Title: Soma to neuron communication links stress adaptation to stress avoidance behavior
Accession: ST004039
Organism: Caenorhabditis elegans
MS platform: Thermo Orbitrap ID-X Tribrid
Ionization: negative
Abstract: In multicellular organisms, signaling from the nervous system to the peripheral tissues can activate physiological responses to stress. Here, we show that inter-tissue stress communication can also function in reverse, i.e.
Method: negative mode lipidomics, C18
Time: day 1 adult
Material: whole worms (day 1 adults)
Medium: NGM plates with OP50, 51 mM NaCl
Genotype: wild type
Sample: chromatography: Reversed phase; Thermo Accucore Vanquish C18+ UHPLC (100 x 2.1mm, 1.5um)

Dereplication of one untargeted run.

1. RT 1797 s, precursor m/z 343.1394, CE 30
{"msms": [[59.014, 100, "C2H3O2-"], [113.060, 44, "C6H9O2-"], [126.062, 36], [303.093, 33]]}
-> Composition C16H23O8-; not identified further. (p = 0.90)

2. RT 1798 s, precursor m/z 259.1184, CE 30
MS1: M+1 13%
{"msms": [[57.034, 31, "C3H5O-"], [59.014, 66, "C2H3O2-"], [73.030, 42, "C3H5O2- (loss of C9H14O4)"], [87.009, 92, "C3H3O3- (loss of C9H16O3)"], [143.071, 30, "C7H11O3- (loss of C5H8O3)"], [259.119, 100, "precursor"]]}
-> Composition C12H19O6-; not identified further. (p = 1.00)

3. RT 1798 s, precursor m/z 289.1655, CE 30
{"msms": [[55.981, 19], [59.014, 100, "C2H3O2-"], [87.009, 23, "C3H3O3-"], [97.065, 19, "C6H9O- (loss of C8H16O5)"]]}
-> Composition C14H25O6-; not identified further. (p = 0.91)

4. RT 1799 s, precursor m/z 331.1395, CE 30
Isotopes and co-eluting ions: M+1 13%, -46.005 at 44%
{"msms": [[50.965, 7], [55.942, 7], [59.014, 100, "C2H3O2-"], [134.937, 8]]}
-> Composition C15H23O8-; not identified further. (p = 0.90)

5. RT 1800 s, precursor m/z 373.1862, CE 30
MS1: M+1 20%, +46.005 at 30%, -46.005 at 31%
{"msms": [[59.014, 100, "C2H3O2-"], [87.009, 31, "C3H3O3-"], [247.208, 26], [302.829, 31], [321.175, 28]]}
-> Composition C18H29O8-; not identified further. (p = 0.92)

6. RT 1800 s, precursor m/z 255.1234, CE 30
{"msms": [[80.063, 80], [87.008, 100, "C3H3O3- (loss of C10H16O2)"], [99.117, 75]]}
-> Composition C13H19O5-; not identified further. (p = 0.91)
